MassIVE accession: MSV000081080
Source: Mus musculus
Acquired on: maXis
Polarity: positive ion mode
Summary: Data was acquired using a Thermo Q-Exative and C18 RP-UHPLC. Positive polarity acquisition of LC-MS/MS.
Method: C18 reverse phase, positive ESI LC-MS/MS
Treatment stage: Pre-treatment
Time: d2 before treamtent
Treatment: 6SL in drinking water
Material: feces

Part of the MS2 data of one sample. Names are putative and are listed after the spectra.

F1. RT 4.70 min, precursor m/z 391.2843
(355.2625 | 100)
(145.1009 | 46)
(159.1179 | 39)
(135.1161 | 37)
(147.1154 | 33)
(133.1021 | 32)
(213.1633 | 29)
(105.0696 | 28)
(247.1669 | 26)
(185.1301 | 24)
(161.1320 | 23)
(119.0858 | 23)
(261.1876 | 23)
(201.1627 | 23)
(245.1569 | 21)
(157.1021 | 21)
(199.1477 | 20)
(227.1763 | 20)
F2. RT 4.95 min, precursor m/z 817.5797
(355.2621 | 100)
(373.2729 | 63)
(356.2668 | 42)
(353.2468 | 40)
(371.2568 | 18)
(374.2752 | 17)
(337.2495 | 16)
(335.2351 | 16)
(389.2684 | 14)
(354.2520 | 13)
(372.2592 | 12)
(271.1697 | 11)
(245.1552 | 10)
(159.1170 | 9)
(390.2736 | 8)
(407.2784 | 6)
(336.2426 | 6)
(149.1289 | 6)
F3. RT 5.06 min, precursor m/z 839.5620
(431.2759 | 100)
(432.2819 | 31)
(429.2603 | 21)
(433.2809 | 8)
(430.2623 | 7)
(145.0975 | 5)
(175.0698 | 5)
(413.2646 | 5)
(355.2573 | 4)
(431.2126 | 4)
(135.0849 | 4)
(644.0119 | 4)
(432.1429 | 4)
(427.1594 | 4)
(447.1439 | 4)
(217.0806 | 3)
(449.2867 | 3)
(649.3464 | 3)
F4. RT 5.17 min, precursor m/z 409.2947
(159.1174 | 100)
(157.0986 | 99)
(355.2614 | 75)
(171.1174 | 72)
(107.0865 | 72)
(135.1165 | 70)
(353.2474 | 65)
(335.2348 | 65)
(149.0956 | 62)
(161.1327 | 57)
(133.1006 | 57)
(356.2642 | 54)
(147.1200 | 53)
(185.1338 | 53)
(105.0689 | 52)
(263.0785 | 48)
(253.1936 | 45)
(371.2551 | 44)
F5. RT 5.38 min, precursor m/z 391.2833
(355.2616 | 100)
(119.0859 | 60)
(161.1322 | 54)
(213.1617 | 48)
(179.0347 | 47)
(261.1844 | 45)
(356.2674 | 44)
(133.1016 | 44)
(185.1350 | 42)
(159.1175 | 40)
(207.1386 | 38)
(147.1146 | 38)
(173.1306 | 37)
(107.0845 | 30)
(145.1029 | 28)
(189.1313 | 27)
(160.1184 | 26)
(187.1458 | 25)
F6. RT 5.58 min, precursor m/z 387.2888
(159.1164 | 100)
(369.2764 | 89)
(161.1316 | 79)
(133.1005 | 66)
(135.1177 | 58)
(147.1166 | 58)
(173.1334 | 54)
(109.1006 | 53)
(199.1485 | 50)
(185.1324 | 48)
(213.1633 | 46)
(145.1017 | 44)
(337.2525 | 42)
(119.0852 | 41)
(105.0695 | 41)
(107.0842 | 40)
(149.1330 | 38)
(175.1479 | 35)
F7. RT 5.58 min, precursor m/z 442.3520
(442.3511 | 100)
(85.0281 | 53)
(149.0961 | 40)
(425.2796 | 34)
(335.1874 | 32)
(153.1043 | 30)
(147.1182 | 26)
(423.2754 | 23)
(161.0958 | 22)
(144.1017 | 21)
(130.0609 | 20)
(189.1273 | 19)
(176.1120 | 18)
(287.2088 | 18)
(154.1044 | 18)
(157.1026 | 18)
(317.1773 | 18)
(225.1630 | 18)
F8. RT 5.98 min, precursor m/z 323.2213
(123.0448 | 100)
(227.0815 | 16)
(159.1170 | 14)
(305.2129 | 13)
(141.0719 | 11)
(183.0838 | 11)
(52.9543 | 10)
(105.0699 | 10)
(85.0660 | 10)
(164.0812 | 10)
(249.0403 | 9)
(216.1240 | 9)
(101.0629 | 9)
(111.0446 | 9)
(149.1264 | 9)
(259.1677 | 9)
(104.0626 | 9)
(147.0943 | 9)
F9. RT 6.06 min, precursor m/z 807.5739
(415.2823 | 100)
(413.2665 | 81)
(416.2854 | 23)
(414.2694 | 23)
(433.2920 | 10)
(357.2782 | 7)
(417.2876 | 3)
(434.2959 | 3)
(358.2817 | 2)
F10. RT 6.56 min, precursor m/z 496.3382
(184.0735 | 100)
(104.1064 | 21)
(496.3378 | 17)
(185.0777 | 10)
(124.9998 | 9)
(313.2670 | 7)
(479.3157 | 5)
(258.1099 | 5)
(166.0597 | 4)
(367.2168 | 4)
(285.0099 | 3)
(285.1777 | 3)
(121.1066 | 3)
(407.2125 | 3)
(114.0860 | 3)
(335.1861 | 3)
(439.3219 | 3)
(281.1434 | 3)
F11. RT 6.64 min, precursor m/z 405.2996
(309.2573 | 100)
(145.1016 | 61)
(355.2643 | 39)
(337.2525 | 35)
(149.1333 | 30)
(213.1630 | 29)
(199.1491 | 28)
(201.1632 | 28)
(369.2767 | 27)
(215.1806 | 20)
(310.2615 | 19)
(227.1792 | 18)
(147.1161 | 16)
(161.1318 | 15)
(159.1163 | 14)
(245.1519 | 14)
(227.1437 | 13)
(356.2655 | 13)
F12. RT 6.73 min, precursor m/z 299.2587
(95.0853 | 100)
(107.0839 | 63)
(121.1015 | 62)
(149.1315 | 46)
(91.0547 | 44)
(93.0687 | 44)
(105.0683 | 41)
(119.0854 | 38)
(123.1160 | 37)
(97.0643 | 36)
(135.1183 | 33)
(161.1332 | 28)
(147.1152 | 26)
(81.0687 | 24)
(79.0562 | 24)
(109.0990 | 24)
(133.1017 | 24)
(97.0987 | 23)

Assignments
F1 (391.2843): The ion is C24H39O4+. (p = 1.00).
Fragment ions: 105.0696: C8H9+ | 119.0858: C9H11+ | 133.1021: C10H13+ | 135.1161: C10H15+ | 145.1009: C11H13+ | 147.1154: C11H15+ | 157.1021: C12H13+ | 159.1179: C12H15+ | 161.1320: C12H17+ | 199.1477: C15H19+ | 201.1627: C15H21+ | 213.1633: C16H21+ | 355.2625: C24H35O2+
F2 (817.5797): The ion is C48H81O10+. (p = 1.00).
Fragment ions: 159.1170: C12H15+ | 245.1552: C16H21O2+ | 271.1697: C18H23O2+ | 335.2351: C24H31O+ | 353.2468: C24H33O2+ | 355.2621: C24H35O2+ | 371.2568: C24H35O3+ | 373.2729: C24H37O3+ | 389.2684: C24H37O4+ | 407.2784: C24H39O5+
Possible structures for C24H40O5 [2M+H]+ (probability): 0.30 Muricholic acid, CC(CCC(=O)O)C1CCC2C3C(O)C(O)C4CC(O)CCC4(C)C3CCC12C | 0.04 3beta,5alpha,6beta-Trihydroxycholan-24-oic Acid, CC(CCC(=O)O)C1CCC2C3CC(O)C4(O)CC(O)CCC4(C)C3CCC12C | 0.03 1beta,3alpha,7alpha-Trihydroxy-5beta-cholan-24-oic Acid, CC(CCC(=O)O)C1CCC2C3C(O)CC4CC(O)CC(O)C4(C)C3CCC12C | 0.63 not listed
F3 (839.5620): The ion is C48H80NaO10+.
Fragment ions: 413.2646: C24H38NaO4+
F4 (409.2947): The ion is C24H41O5+. Class: Steroids and steroid derivatives.
Fragment ions: 105.0689: C8H9+ | 107.0865: C8H11+ | 133.1006: C10H13+ | 135.1165: C10H15+ | 149.0956: C10H13O+ | 159.1174: C12H15+ | 161.1327: C12H17+ | 171.1174: C13H15+ | 185.1338: C14H17+ | 355.2614: C24H35O2+
F5 (391.2833): The ion is C24H39O4+. Class: Steroids and steroid derivatives. (p = 0.99).
Fragment ions: 107.0845: C8H11+ | 119.0859: C9H11+ | 133.1016: C10H13+ | 159.1175: C12H15+ | 161.1322: C12H17+ | 179.0347: C9H7O4+ | 207.1386: C13H19O2+ | 261.1844: C17H25O2+ | 355.2616: C24H35O2+
F6 (387.2888): The ion is C25H39O3+. Class: Steroids and steroid derivatives.
Fragment ions: 105.0695: C8H9+ | 107.0842: C8H11+ | 109.1006: C8H13+ | 119.0852: C9H11+ | 133.1005: C10H13+ | 135.1177: C10H15+ | 145.1017: C11H13+ | 147.1166: C11H15+ | 149.1330: C11H17+ | 159.1164: C12H15+ | 161.1316: C12H17+ | 173.1334: C13H17+ | 175.1479: C13H19+ | 185.1324: C14H17+ | 199.1485: C15H19+ | 213.1633: C16H21+ | 337.2525: C24H33O+ | 369.2764: C25H37O2+
F7 (442.3520): CAR 18:1;O, C25H47NO5, [M+H]+; acylcarnitine by its class-specific fragments.
Fragment ions: 85.0281: C4H5O2+ | 144.1017: C7H14NO2+ | 149.0961: C10H13O+ | 161.0958: C11H13O+ | 189.1273: C13H17O+ | 225.1630: C17H21+ | 442.3511: C25H48NO5+ precursor
F8 (323.2213): The ion is C19H31O4+.
Fragment ions: 85.0660: C5H9O+ | 105.0699: C8H9+ | 111.0446: C6H7O2+ | 123.0448: C7H7O2+ | 159.1170: C12H15+ | 259.1677: C17H23O2+ | 305.2129: C19H29O3+
F9 (807.5739): The ion is C48H80NaO8+. Class: Steroids and steroid derivatives.
F10 (496.3382): LPC 16:0, C24H50NO7P, [M+H]+; lysophosphatidylcholine by its class-specific fragments. Branching and the place of the chain on the backbone are not determined.
Fragment ions: 104.1064: C5H14NO+ | 124.9998: C2H6O4P+ | 184.0735: C5H15NO4P+ | 258.1099: C8H21NO6P+ | 479.3157: C24H48O7P+ | 496.3378: C24H51NO7P+ precursor
F11 (405.2996): [M+H]+ of methyl (3alpha)-3-hydroxy-12-oxocholan-24-oate (C25H40O4); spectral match. COC(=O)CCC(C)C1CCC2C3CCC4CC(O)CCC4(C)C3CC(=O)C12C.
Fragment ions: 145.1016: C11H13+ | 147.1161: C11H15+ | 149.1333: C11H17+ | 159.1163: C12H15+ | 161.1318: C12H17+ | 199.1491: C15H19+ | 201.1632: C15H21+ | 213.1630: C16H21+ | 215.1806: C16H23+ | 227.1792: C17H23+ | 245.1519: C16H21O2+ | 309.2573: C23H33+ | 337.2525: C24H33O+ | 355.2643: C24H35O2+ | 369.2767: C25H37O2+
F12 (299.2587): The ion is C18H35O3+. (p = 1.00).
Fragment ions: 81.0687: C6H9+ | 91.0547: C7H7+ | 93.0687: C7H9+ | 95.0853: C7H11+ | 97.0643: C6H9O+ | 119.0854: C9H11+ | 121.1015: C9H13+ | 123.1160: C9H15+ | 133.1017: C10H13+ | 149.1315: C11H17+ | 161.1332: C12H17+
